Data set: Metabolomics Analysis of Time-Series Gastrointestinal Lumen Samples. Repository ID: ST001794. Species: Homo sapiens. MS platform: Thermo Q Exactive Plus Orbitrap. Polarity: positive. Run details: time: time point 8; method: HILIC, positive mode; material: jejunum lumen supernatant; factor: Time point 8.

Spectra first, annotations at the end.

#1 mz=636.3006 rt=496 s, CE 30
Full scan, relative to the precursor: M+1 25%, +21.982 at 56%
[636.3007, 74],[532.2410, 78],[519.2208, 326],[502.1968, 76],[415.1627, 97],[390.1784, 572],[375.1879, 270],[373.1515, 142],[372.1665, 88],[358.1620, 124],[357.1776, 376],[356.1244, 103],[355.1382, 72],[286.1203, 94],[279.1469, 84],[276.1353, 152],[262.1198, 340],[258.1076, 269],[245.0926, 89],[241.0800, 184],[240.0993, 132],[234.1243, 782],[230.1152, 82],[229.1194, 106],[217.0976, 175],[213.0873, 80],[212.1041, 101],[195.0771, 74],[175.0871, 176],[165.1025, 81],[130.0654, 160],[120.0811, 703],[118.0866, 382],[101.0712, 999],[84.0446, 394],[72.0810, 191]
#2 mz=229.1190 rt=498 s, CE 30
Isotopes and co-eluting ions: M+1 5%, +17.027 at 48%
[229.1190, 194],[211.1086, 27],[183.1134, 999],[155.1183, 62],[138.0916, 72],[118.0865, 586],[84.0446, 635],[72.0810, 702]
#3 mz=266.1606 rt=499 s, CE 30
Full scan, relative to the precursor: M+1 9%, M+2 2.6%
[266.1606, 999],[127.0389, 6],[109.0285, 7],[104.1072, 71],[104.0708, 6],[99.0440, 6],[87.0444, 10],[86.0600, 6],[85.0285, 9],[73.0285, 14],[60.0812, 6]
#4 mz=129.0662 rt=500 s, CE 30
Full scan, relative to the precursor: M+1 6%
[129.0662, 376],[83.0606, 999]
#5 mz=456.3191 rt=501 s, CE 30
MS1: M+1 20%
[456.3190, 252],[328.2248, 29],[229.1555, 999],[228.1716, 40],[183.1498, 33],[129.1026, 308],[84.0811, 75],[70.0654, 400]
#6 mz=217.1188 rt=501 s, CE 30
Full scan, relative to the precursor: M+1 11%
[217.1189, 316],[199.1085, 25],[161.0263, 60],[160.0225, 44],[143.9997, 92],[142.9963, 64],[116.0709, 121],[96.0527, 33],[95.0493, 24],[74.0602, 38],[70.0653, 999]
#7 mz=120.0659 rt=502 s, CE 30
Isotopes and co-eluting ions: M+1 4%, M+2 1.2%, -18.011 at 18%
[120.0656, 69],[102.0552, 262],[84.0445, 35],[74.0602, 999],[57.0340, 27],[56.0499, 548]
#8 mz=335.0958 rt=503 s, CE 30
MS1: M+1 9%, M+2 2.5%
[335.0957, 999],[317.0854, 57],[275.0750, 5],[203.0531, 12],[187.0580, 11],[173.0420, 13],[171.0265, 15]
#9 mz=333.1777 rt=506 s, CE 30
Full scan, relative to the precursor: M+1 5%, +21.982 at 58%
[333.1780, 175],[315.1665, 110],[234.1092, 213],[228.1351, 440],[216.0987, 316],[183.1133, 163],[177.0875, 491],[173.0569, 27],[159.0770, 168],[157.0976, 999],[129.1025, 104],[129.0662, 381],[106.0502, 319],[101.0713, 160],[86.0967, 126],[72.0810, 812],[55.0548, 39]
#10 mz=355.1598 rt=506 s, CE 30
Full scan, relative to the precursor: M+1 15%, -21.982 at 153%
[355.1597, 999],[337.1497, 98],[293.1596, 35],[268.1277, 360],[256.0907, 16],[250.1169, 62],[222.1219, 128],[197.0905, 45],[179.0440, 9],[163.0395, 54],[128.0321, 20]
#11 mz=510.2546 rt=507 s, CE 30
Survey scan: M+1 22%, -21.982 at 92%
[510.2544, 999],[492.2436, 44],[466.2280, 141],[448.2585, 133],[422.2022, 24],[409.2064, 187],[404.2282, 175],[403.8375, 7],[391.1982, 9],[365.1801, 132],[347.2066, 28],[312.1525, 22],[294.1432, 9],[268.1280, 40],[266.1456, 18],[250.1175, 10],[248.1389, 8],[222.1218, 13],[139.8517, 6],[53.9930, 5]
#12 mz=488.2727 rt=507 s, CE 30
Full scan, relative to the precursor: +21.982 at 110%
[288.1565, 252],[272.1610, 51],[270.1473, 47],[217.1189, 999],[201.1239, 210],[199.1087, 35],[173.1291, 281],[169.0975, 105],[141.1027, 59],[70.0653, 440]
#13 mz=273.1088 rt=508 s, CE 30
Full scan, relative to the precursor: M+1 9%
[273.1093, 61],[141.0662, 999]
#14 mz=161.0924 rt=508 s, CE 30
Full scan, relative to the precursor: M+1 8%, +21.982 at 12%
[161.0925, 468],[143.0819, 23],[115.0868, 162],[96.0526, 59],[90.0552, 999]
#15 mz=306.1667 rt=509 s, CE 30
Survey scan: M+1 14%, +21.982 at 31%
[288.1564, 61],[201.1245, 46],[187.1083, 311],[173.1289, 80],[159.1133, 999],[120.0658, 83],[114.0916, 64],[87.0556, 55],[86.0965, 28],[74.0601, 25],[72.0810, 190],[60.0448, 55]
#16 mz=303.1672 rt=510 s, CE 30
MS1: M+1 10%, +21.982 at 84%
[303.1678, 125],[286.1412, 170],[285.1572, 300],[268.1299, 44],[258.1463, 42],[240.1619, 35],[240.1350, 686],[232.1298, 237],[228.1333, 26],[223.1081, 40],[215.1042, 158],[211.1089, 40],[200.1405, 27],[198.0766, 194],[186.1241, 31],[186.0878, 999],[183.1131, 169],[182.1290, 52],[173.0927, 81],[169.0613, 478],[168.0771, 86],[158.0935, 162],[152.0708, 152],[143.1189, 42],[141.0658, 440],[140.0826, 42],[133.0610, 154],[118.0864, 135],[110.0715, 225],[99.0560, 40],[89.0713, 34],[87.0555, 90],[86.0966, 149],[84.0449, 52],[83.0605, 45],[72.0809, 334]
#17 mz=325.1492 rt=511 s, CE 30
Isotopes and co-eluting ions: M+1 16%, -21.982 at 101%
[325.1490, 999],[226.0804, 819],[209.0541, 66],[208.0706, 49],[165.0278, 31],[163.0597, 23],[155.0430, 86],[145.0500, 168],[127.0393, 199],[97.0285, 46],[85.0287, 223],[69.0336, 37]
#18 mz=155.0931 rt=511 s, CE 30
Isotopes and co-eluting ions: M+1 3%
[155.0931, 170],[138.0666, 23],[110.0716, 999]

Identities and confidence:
1 (636.3006): C28H42N7O10+; most likely C28H41N7O10 as [M+H]+. No structure assigned. Class: Carboxylic acids and derivatives.
Structure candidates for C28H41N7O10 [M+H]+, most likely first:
- CC(C)C(NC(=O)C(CCC(=O)O)NC(=O)C(CCC(N)=O)NC(=O)C(Cc1ccccc1)NC(=O)C(N)CC(N)=O)C(=O)O (in silico): 22%
- other: 78%
2 (229.1190): The ion is C10H17N2O4+. Class: Carboxylic acids and derivatives.
3 (266.1606): Peaks explained: 104.1072 C5H14NO+, 87.0444 C4H7O2+, 73.0285 C3H5O2+. The ion is C11H24NO6+. Confidence 0.99.
4 (129.0662): C5H9N2O2+; most likely C5H8N2O2 as [M+H]+. No structure assigned.
Structure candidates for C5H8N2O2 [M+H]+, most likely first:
- 3-methyl-4,5-dihydro-1H-pyrazole-5-carboxylic acid, CC1=NNC(C(=O)O)C1: 10%
- 2-Amino-4-cyanobutanoic acid, N#CCCC(N)C(=O)O: 6%
- 2-methyl-4,5-dihydro-1H-imidazole-5-carboxylic acid, CC1=NCC(C(=O)O)N1: 5%
- 1,4,5,6-tetrahydropyridazine-6-carboxylic acid, O=C(O)C1CCC=NN1: 4%
- other: 75%
5 (456.3191): The ion is C22H42N5O5+. Class: Carboxylic acids and derivatives.
6 (217.1188): Assigned ions: 116.0709 C5H10NO2+, 70.0653 C4H8N+. C9H17N2O4+; most likely C9H16N2O4 as [M+H]+. No structure assigned. Class: Carboxylic acids and derivatives. Confidence 0.97.
Structure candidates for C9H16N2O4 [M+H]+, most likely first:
- prolylthreonine, CC(O)C(NC(=O)C1CCCN1)C(=O)O: 47%
- H-thr-pro-oh, CC(O)C(N)C(=O)N1CCCC1C(=O)O: 4%
- other: 49%
7 (120.0659): C4H10NO3+; most likely C4H9NO3 as [M+H]+. No structure assigned. Class: Carboxylic acids and derivatives. Confidence 1.00.
Structure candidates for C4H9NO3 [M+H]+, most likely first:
- threonine, CC(O)C(N)C(=O)O: 16%
- other: 84%
8 (335.0958): Peaks explained: 317.0854 C11H18NaO9+, 173.0420 C5H10NaO5+, 171.0265 C5H8NaO5+. C11H20NaO10+; most likely C11H20O10 as [M+Na]+. No structure assigned. Confidence 0.99.
9 (333.1777): C13H25N4O6+; most likely C13H24N4O6 as [M+H]+. No structure assigned.
Structure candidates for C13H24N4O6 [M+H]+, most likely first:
- CC(NC(=O)CNC(=O)C(N)C(C)C)C(=O)NC(CO)C(=O)O (in silico): 22%
- other: 78%
10 (355.1598): C13H24N4NaO6+; most likely C13H24N4O6 as [M+Na]+. No structure assigned.
Structure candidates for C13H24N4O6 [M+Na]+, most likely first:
- CC(NC(=O)CNC(=O)C(N)C(C)C)C(=O)NC(CO)C(=O)O (in silico): 13%
- other: 87%
11 (510.2546): C21H37N5NaO8+; most likely C21H37N5O8 as [M+Na]+. No structure assigned.
12 (488.2727): C21H38N5O8+; most likely C21H37N5O8 as [M+H]+. No structure assigned.
13 (273.1088): The ion is C11H17N2O6+.
14 (161.0924): Losses: H2O (water) to 143.0819, CH2O2 (formic acid (or H2O + CO)) to 115.0868. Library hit: alanyl-L-alanine; C6H12N2O3; [M+H]+; CC(N)C(O)=NC(C)C(=O)O. Stereochemistry is not determined.
15 (306.1667): C12H24N3O6+; most likely C12H23N3O6 as [M+H]+. No structure assigned. Confidence 1.00.
Structure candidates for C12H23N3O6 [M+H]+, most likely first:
- Ser-Val-Thr, CC(C)C(NC(=O)C(N)CO)C(=O)NC(C(=O)O)C(C)O: 25%
- other: 75%
16 (303.1672): C12H23N4O5+; most likely C12H22N4O5 as [M+H]+. No structure assigned.
17 (325.1492): Main product ions: 226.0804 C7H13N3NaO4+, 85.0287 C4H5O2+. C12H22N4NaO5+; most likely C12H22N4O5 as [M+Na]+. No structure assigned. Confidence 0.99.
18 (155.0931): C6H11N4O+; most likely C6H10N4O as [M+H]+. No structure assigned. Confidence 1.00.
Structure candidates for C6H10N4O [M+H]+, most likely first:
- 2-amino-3-(1H-imidazol-5-yl)propanimidic acid, N=C(O)C(N)Cc1cnc[nH]1: 41%
- other: 59%
